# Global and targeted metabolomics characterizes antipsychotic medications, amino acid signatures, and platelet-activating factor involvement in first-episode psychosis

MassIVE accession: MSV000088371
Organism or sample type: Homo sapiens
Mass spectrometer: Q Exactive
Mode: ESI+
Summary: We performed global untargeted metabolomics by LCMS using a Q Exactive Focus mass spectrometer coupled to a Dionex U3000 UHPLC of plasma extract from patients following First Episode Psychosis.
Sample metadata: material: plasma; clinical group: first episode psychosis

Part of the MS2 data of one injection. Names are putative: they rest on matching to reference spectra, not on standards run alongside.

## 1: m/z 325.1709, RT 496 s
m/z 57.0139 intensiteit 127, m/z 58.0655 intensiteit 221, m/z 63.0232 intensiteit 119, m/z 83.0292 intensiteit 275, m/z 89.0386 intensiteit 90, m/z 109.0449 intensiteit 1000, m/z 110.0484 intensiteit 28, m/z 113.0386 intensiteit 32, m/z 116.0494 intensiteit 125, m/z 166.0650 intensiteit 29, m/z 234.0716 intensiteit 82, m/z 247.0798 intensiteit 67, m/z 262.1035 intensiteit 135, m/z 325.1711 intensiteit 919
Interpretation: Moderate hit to Citalopram, CN(C)CCCC1(c2ccc(F)cc2)OCc2cc(C#N)ccc21; C20H21FN2O as [M+H]+. The formula is firmer than the structure. Belongs to Benzenoids / Benzene and substituted derivatives.
Annotated peaks: 83.0292 C5H4F+ | 89.0386 C7H5+ | 109.0449 C7H6F+ | 116.0494 C8H6N+ | 166.0650 C12H8N+ | 262.1035 C18H13FN+ | 325.1711 precursor

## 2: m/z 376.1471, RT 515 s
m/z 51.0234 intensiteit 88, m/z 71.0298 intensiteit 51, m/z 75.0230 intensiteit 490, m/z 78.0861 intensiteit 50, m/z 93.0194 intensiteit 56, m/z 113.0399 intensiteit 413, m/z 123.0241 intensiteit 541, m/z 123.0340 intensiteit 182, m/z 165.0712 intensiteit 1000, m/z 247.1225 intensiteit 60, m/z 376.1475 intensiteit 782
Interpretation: Ion formula C21H24ClFNO2+; adduct and structure open. Class: Organooxygen compounds. Estimated probability 0.99.
Annotated peaks: 71.0298 C4H4F+ | 113.0399 C6H6FO+ | 123.0241 C7H4FO+ | 165.0712 C10H10FO+ | 376.1475 precursor

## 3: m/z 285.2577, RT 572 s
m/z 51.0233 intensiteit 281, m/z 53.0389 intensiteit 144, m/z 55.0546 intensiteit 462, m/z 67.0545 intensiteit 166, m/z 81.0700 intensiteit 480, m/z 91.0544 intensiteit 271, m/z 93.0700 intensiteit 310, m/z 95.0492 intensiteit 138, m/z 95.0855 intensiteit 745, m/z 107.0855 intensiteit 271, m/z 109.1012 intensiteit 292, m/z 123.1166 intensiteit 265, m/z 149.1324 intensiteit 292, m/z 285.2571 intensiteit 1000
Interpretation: Ion formula C21H33+; adduct and structure open. Estimated probability 0.99.
Annotated peaks: 51.0233 C4H3+ | 53.0389 C4H5+ | 55.0546 C4H7+ | 67.0545 C5H7+ | 81.0700 C6H9+ | 91.0544 C7H7+ | 93.0700 C7H9+ | 95.0855 C7H11+ | 107.0855 C8H11+ | 109.1012 C8H13+ | 123.1166 C9H15+ | 149.1324 C11H17+ | 285.2571 precursor

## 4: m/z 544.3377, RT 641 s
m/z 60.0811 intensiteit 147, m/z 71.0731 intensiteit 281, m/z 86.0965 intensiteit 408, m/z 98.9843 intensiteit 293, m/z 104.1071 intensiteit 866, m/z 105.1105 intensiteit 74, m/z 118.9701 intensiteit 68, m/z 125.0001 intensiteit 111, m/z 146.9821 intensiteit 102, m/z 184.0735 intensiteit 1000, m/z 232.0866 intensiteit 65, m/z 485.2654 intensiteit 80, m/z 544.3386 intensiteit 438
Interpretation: Lipid LPC 20:4 (C28H50NO7P, [M+H]+); chains and positions are not fixed. Estimated probability 0.92.
Annotated peaks: 60.0811 C3H10N+ | 86.0965 C5H12N+ | 98.9843 H4O4P+ | 104.1071 C5H14NO+ | 125.0001 C2H6O4P+ | 184.0735 C5H15NO4P+ | 485.2654 C25H42O7P+ | 544.3386 precursor

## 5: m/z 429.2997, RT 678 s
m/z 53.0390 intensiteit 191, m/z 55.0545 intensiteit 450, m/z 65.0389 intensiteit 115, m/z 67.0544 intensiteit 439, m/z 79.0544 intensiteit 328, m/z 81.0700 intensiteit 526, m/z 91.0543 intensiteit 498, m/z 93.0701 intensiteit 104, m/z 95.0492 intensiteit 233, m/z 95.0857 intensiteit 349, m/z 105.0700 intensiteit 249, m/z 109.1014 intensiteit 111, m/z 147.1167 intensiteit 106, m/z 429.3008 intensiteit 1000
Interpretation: Ion formula C27H41O4+; adduct and structure open. Estimated probability 0.98.
Annotated peaks: 53.0390 C4H5+ | 55.0545 C4H7+ | 65.0389 C5H5+ | 67.0544 C5H7+ | 79.0544 C6H7+ | 81.0700 C6H9+ | 91.0543 C7H7+ | 93.0701 C7H9+ | 95.0492 C6H7O+ | 95.0857 C7H11+ | 105.0700 C8H9+ | 109.1014 C8H13+ | 147.1167 C11H15+ | 429.3008 precursor

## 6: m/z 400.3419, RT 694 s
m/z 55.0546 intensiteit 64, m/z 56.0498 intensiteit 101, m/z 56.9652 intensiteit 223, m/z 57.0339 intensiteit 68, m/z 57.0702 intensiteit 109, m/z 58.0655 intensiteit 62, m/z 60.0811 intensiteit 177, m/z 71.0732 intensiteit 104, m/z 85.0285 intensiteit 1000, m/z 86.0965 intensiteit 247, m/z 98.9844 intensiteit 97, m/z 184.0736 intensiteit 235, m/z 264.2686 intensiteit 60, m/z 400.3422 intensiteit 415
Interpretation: Ion formula C23H46NO4+; adduct and structure open. Class: Fatty Acyls. Estimated probability 0.97.
Annotated peaks: 55.0546 C4H7+ | 56.0498 C3H6N+ | 57.0339 C3H5O+ | 57.0702 C4H9+ | 58.0655 C3H8N+ | 60.0811 C3H10N+ | 85.0285 C4H5O2+ | 86.0965 C5H12N+ | 264.2686 C18H34N+ | 400.3422 precursor

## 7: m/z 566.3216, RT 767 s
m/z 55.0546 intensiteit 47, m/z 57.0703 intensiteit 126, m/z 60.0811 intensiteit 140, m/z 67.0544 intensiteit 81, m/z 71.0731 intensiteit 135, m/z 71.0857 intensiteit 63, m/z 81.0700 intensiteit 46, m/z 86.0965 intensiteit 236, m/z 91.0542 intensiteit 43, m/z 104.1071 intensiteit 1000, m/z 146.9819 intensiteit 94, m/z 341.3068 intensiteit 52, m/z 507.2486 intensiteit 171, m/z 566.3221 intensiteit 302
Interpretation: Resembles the [M+Na]+ spectrum of LPC 14:0 (m/z 490.2904); the precursor differs by +C6H4. 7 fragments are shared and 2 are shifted. Formula C28H50NO7P, [M+Na]+. The formula is firmer than the structure.
Annotated peaks: 57.0703 C4H9+ | 60.0811 C3H10N+ | 71.0857 C5H11+ | 81.0700 C6H9+ | 86.0965 C5H12N+ | 104.1071 C5H14NO+ | 146.9819 C2H5NaO4P+ | 507.2486 C25H41NaO7P+ | 566.3221 precursor

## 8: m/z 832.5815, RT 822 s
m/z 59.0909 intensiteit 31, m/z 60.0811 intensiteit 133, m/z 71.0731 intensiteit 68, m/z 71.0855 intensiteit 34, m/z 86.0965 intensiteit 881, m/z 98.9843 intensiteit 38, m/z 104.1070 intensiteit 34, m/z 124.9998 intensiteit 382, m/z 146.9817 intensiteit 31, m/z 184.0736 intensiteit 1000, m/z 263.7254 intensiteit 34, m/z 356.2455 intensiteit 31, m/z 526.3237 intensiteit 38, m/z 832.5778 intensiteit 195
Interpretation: Ion formula C46H84NNaO8P+; adduct and structure open. Class: Glycerophospholipids. Another ion of the same compound would help confirm this. Estimated probability 0.97.
Annotated peaks: 60.0811 C3H10N+ | 86.0965 C5H12N+ | 832.5778 precursor

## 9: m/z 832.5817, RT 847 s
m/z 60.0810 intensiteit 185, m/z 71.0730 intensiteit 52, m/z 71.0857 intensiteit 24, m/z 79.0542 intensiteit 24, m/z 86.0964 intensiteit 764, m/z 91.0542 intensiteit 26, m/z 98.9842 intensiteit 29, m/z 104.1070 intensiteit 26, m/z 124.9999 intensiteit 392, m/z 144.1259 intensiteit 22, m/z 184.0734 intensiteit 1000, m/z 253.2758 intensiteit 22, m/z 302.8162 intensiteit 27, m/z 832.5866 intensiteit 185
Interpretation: Ion formula C46H84NNaO8P+; adduct and structure open. Class: Glycerophospholipids. Another ion of the same compound would help confirm this. Estimated probability 0.96.
Annotated peaks: 60.0810 C3H10N+ | 86.0964 C5H12N+ | 832.5866 precursor

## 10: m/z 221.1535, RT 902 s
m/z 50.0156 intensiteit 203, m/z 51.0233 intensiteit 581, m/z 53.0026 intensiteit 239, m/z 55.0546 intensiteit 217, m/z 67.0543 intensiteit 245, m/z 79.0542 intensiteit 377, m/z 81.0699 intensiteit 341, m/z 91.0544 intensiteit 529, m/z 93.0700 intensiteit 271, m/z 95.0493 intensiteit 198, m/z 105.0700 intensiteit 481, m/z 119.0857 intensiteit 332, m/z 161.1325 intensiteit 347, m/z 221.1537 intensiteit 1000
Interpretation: Ion formula C14H21O2+; adduct and structure open. Estimated probability 1.00.
Annotated peaks: 50.0156 C4H2+• | 51.0233 C4H3+ | 53.0026 C3HO+ | 55.0546 C4H7+ | 67.0543 C5H7+ | 79.0542 C6H7+ | 81.0699 C6H9+ | 91.0544 C7H7+ | 93.0700 C7H9+ | 95.0493 C6H7O+ | 105.0700 C8H9+ | 119.0857 C9H11+ | 161.1325 C12H17+ | 221.1537 precursor

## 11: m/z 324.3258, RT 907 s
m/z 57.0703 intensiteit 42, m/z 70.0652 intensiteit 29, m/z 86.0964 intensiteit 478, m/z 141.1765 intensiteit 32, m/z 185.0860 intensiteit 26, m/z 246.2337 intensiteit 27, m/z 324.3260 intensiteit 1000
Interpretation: Ion formula C21H42NO+; adduct and structure open. Estimated probability 0.96.
Annotated peaks: 57.0703 C4H9+ | 70.0652 C4H8N+ | 86.0964 C5H12N+ | 324.3260 precursor

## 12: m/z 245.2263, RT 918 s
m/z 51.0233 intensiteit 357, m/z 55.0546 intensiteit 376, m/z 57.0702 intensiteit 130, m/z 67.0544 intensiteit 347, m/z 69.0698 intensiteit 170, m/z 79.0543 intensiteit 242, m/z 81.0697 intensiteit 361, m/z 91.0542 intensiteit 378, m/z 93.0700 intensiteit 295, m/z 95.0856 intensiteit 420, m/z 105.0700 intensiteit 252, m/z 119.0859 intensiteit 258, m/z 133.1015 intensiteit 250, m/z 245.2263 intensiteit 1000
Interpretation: Ion formula C18H29+; adduct and structure open. Estimated probability 1.00.
Annotated peaks: 51.0233 C4H3+ | 55.0546 C4H7+ | 57.0702 C4H9+ | 67.0544 C5H7+ | 69.0698 C5H9+ | 79.0543 C6H7+ | 81.0697 C6H9+ | 91.0542 C7H7+ | 93.0700 C7H9+ | 95.0856 C7H11+ | 105.0700 C8H9+ | 119.0859 C9H11+ | 133.1015 C10H13+ | 245.2263 precursor

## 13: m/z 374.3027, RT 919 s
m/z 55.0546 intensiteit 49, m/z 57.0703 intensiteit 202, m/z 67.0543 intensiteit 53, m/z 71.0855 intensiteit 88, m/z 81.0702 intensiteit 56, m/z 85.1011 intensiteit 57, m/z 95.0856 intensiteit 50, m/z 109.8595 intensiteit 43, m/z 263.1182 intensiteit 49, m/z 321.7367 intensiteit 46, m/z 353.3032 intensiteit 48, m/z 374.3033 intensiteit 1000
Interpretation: Ion formula C22H41NNaO2+; adduct and structure open. Another ion of the same compound would help confirm this. Estimated probability 0.97.
Annotated peaks: 55.0546 C4H7+ | 57.0703 C4H9+ | 67.0543 C5H7+ | 71.0855 C5H11+ | 81.0702 C6H9+ | 85.1011 C6H13+ | 95.0856 C7H11+ | 374.3033 precursor

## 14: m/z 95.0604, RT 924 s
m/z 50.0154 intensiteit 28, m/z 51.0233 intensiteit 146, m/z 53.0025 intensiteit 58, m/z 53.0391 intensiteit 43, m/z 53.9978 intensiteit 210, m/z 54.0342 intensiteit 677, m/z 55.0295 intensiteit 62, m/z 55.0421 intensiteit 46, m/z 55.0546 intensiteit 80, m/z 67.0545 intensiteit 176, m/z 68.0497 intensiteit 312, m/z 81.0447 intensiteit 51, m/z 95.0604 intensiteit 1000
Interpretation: Ion formula C5H7N2+; adduct and structure open. Estimated probability 1.00.
Annotated peaks: 51.0233 C4H3+ | 53.0391 C4H5+ | 54.0342 C3H4N+ | 55.0295 C2H3N2+ | 55.0546 C4H7+ | 68.0497 C4H6N+ | 81.0447 C4H5N2+ | 95.0604 precursor
